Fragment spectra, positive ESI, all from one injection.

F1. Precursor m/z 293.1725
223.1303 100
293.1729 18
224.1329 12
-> Composition C15H26NaO4+; not identified further. (p = 0.90). Elutes at 4.5 min.
Peak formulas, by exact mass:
- 223.1303: C11H20NaO3+ loss of C4H6O
- 293.1729: C15H26NaO4+ precursor

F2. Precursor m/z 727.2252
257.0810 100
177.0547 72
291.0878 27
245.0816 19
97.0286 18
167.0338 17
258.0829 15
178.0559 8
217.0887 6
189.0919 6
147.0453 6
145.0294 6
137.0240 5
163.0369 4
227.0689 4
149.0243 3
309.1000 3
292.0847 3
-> Composition C36H39O16+; not identified further. Class: Flavonoids. (p = 0.92). Elutes at 4.7 min.
Peak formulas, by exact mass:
- 97.0286: C5H5O2+
- 137.0240: C7H5O3+
- 145.0294: C9H5O2+
- 147.0453: C9H7O2+
- 167.0338: C8H7O4+
- 177.0547: C10H9O3+
- 189.0919: C12H13O2+
- 245.0816: C14H13O4+
- 257.0810: C15H13O4+
- 291.0878: C15H15O6+

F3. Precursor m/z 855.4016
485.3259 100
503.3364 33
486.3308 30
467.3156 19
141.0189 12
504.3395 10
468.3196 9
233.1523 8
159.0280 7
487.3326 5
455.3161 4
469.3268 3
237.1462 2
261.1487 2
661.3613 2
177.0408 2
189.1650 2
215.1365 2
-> Ion C42H63O18+, likely [M+H]+ of C42H62O18; structure open. Class: Prenol lipids. (p = 0.93). Elutes at 4.8 min.
Peak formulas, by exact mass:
- 141.0189: C6H5O4+
- 467.3156: C30H43O4+
- 485.3259: C30H45O5+
- 503.3364: C30H47O6+

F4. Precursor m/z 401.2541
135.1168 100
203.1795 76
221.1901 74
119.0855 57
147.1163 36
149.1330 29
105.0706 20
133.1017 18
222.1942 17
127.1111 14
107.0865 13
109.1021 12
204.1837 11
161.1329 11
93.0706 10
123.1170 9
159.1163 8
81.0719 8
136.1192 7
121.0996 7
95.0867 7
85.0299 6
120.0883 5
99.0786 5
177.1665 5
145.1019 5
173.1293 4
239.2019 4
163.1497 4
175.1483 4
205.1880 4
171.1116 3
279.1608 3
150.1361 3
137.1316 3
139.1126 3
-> Ion C21H37O7+, likely [M+H]+ of C21H36O7; structure open. (p = 0.71). Elutes at 5.3 min.
Peak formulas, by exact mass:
- 93.0706: C7H9+
- 95.0867: C7H11+
- 105.0706: C8H9+
- 107.0865: C8H11+
- 109.1021: C8H13+
- 119.0855: C9H11+
- 123.1170: C9H15+
- 127.1111: C8H15O+
- 133.1017: C10H13+
- 135.1168: C10H15+
- 145.1019: C11H13+
- 147.1163: C11H15+
- 149.1330: C11H17+
- 159.1163: C12H15+
- 161.1329: C12H17+
- 203.1795: C15H23+
- 221.1901: C15H25O+
- 239.2019: C15H27O2+

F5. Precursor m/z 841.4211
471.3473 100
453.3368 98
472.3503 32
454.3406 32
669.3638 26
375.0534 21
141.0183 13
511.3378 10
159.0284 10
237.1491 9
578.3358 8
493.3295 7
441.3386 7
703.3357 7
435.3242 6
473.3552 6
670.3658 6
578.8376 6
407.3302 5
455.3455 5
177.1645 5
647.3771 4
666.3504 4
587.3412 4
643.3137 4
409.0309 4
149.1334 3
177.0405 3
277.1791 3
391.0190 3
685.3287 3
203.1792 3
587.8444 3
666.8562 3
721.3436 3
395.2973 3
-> Ion C42H65O17+, likely [M+H]+ of C42H64O17; structure open. Class: Prenol lipids. (p = 0.94). Elutes at 5.5 min.
Peak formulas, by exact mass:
- 141.0183: C6H5O4+
- 159.0284: C6H7O5+
- 177.1645: C13H21+
- 237.1491: C14H21O3+
- 407.3302: C29H43O+
- 441.3386: C29H45O3+
- 453.3368: C30H45O3+
- 471.3473: C30H47O4+

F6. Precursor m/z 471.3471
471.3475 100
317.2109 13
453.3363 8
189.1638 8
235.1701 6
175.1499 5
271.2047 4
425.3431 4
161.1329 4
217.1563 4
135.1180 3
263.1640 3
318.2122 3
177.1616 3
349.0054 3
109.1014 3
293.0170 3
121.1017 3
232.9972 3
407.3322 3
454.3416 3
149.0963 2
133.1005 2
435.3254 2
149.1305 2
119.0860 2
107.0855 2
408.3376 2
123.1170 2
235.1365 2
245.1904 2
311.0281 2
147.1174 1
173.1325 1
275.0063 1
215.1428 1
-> Tentative: enoxolone (C30H46O4, [M+H]+), CC1(C(=O)O)CCC2(C)CCC3(C)C(=CC(=O)C4C5(C)CCC(O)C(C)(C)C5CCC43C)C2C1, or a close isomer. Alternative with the same formula: CC1(C(=O)O)CCC2(C)CCC3(C)C(=C2C1)CC(=O)C1C2(C)CCC(O)C(C)(C)C2CCC13C. Belongs to Lipids and lipid-like molecules / Prenol lipids. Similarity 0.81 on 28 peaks. Possibly an in-source product of F5. Elutes at 5.5 min.
Peak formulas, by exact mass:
- 107.0855: C8H11+
- 109.1014: C8H13+
- 119.0860: C9H11+
- 121.1017: C9H13+
- 123.1170: C9H15+
- 133.1005: C10H13+
- 135.1180: C10H15+
- 149.0963: C10H13O+
- 161.1329: C12H17+
- 173.1325: C13H17+
- 189.1638: C14H21+
- 235.1701: C15H23O2+
- 245.1904: C17H25O+
- 263.1640: C16H23O3+
- 317.2109: C20H29O3+
- 407.3322: C29H43O+ loss of CH2O2 + H2O
- 435.3254: C30H43O2+ loss of 2 H2O
- 453.3363: C30H45O3+ loss of H2O
- 471.3475: C30H47O4+ precursor

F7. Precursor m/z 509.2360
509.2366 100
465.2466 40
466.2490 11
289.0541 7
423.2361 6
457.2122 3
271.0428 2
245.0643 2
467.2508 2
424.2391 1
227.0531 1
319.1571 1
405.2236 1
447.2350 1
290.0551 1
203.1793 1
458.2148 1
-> Ion C24H38NaO10+, likely [M+Na]+ of C24H38O10; structure open. (p = 0.91). Elutes at 5.5 min.
Peak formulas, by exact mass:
- 245.0643: C8H14NaO7+
- 271.0428: C9H12NaO8+
- 289.0541: C9H14NaO9+
- 423.2361: C21H36NaO7+ loss of C3H2O3
- 465.2466: C23H38NaO8+ loss of CO2
- 509.2366: C24H38NaO10+ precursor

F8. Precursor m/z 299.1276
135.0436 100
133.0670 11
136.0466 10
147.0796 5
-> Ion C18H19O4+, likely [M+H]+ of C18H18O4; structure open. (p = 0.90). Elutes at 6.0 min.
Chance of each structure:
- Verimol B, COc1ccc(C(=O)OC(c2ccc(OC)cc2)C(C)O)cc1 as [M+H-H2O]+: 11%
- COc1ccc(C(=O)OC(C)C(O)c2ccc(OC)cc2)cc1 as [M+H-H2O]+: 5%
- 3-(2,3-dimethoxyphenyl)-1-(4-methoxyphenyl)prop-2-en-1-one, COc1ccc(C(=O)C=Cc2cccc(OC)c2OC)cc1 as [M+H]+: 3%
- other: 81%
Peak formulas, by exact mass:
- 135.0436: C8H7O2+

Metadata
Source given for the study: food metagenome
MS platform: maXis
Sample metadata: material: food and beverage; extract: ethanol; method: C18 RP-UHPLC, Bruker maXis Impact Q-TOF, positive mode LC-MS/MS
Dataset: Global Foodomics dataset 3500
Keywords: food
Repository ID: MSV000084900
